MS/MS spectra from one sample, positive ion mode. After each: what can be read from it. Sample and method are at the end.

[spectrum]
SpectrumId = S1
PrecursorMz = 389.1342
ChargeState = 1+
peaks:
371.123, 999 (C19H19N2O6+) / 285.123, 642 (C16H17N2O3+) / 311.102, 431 (C17H15N2O4+) / 173.128, 317 / 86.096, 228 (C5H12N+) /
389.130, 220 (C19H21N2O7+ precursor) / 143.118, 113 (C7H15N2O+) / 371.197, 98 / 84.081, 91 (C5H10N+) / 158.047, 84
Assignment: Tentative composition C19H21N2O7+. Retention 167 s.

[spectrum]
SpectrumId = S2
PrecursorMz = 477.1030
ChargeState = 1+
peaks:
309.039, 999 (C17H9O6+) / 339.050, 631 (C18H11O7+) / 363.050, 564 (C20H11O7+) / 327.050, 518 (C17H11O7+) / 405.061, 289 (C22H13O8+) /
393.060, 169 (C21H13O8+) / 335.055, 168 (C19H11O6+) / 375.050, 142 (C21H11O7+) / 381.060, 120 (C20H13O8+) / 357.061, 109 (C18H13O8+)
Assignment: Composition C22H21O12+; not identified further. Likely class: Anthracenes. Retention 168 s.

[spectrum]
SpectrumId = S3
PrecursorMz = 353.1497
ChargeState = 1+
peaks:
353.151, 999 (C20H21N2O4+ precursor) / 227.081, 682 (C13H11N2O2+) / 335.140, 367 (C20H19N2O3+) / 261.102, 98 (C17H13N2O+) / 275.118, 65 (C18H15N2O+) /
306.101, 58 / 213.066, 53 (C12H9N2O2+) / 262.110, 47 / 276.126, 40 / 291.151, 35
Assignment: Likely formula C20H20N2O4 ([M+H]+, ion C20H21N2O4+). Retention 170 s.

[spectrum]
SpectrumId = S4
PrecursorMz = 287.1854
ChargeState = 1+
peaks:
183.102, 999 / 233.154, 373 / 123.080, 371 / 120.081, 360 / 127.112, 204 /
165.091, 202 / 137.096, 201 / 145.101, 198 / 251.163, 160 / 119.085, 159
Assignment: Unknown. Retention 171 s.

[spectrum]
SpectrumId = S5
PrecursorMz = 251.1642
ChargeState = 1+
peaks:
251.165, 999 (C15H23O3+ precursor) / 233.153, 733 (C15H21O2+) / 191.143, 343 (C13H19O+) / 137.096, 340 (C9H13O+) / 145.101, 302 /
165.091, 287 (C10H13O2+) / 107.086, 236 (C8H11+) / 119.085, 222 (C9H11+) / 109.065, 221 (C7H9O+) / 163.112, 217 (C11H15O+)
Assignment: Composition C15H23O3+; not identified further. Co-elutes with S4, which gives this ion as a fragment: possibly formed in the source. Retention 172 s.

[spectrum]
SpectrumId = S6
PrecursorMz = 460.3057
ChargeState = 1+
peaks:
125.096, 999 (C8H13O+) / 424.285, 822 (C27H38NO3+) / 300.196, 512 (C19H26NO2+) / 442.298, 463 / 143.107, 432 (C8H15O2+) /
69.070, 417 (C5H9+) / 406.275, 402 (C27H36NO2+) / 189.091, 387 (C12H13O2+) / 81.070, 383 (C6H9+) / 460.310, 341 (C27H42NO5+ precursor)
Assignment: Composition C27H42NO5+; not identified further. Likely class: Steroids and steroid derivatives. Retention 172 s.

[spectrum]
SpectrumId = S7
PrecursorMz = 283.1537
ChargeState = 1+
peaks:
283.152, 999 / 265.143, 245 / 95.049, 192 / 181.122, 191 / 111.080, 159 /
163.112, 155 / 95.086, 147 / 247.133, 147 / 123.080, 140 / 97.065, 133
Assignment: Unknown. Retention 175 s.

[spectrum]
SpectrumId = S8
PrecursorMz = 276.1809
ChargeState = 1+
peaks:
184.133, 999 (C10H18NO2+) / 276.181, 311 (C13H26NO5+ precursor) / 198.185, 191 (C12H24NO+) / 182.154, 143 (C11H20NO+) / 88.039, 137 (C3H6NO2+) /
208.133, 133 (C12H18NO2+) / 240.160, 119 (C13H22NO3+) / 166.122, 114 (C10H16NO+) / 216.160, 112 / 198.149, 86 (C11H20NO2+)
Assignment: Likely formula C13H25NO5 ([M+H]+, ion C13H26NO5+). Retention 177 s.

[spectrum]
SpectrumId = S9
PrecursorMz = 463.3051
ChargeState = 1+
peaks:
301.180, 999 (C19H25O3+) / 99.080, 452 (C6H11O+) / 81.070, 430 (C6H9+) / 409.274, 159 (C27H37O3+) / 125.096, 137 (C8H13O+) /
283.169, 135 / 109.101, 95 (C8H13+) / 329.211, 91 (C21H29O3+) / 427.284, 76 (C27H39O4+) / 143.107, 58 (C8H15O2+)
Assignment: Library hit: Ecdysterone; C27H44O7; [M+H-H2O]+; CC(C)(O)CCC(O)C(C)(O)C1CCC2(O)C3=CC(=O)C4CC(O)C(O)CC4(C)C3CCC12C. Class: Lipids and lipid-like molecules > Steroids and steroid derivatives. Retention 182 s.

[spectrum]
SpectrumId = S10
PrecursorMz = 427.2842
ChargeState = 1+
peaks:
69.070, 999 (C5H9+) / 427.284, 685 (C27H39O4+ precursor) / 409.273, 527 (C27H37O3+) / 97.065, 423 (C6H9O+) / 301.180, 361 (C19H25O3+) /
283.169, 324 (C19H23O2+) / 331.227, 286 (C21H31O3+) / 353.211, 267 (C23H29O3+) / 109.101, 253 (C8H13+) / 191.107, 234 (C12H15O2+)
Assignment: Composition C27H39O4+; not identified further. Likely class: Steroids and steroid derivatives. May be an in-source fragment. Retention 183 s.

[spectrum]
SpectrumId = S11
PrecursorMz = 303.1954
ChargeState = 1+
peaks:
303.196, 999 (C19H27O3+ precursor) / 285.185, 451 (C19H25O2+) / 173.096, 255 (C12H13O+) / 191.107, 207 (C12H15O2+) / 209.117, 140 (C12H17O3+) /
267.174, 116 (C19H23O+) / 95.085, 72 (C7H11+) / 145.101, 65 / 239.180, 43 (C18H23+) / 147.117, 41
Assignment: Composition C19H27O3+; not identified further. Retention 183 s.

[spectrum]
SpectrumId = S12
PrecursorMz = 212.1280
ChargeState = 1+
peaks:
212.128, 999 (C11H18NO3+ precursor) / 152.107, 770 (C9H14NO+) / 180.102, 660 (C10H14NO2+) / 136.076, 193 (C8H10NO+) / 107.086, 176 (C8H11+) /
109.101, 143 (C8H13+) / 67.055, 55 (C5H7+) / 198.113, 52 (C10H16NO3+) / 135.080, 37 (C9H11O+)
Assignment: Likely formula C11H17NO3 ([M+H]+, ion C11H18NO3+). Retention 184 s.

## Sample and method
Source given for the study: environmental samples
Instrument: Q Exactive
Preparation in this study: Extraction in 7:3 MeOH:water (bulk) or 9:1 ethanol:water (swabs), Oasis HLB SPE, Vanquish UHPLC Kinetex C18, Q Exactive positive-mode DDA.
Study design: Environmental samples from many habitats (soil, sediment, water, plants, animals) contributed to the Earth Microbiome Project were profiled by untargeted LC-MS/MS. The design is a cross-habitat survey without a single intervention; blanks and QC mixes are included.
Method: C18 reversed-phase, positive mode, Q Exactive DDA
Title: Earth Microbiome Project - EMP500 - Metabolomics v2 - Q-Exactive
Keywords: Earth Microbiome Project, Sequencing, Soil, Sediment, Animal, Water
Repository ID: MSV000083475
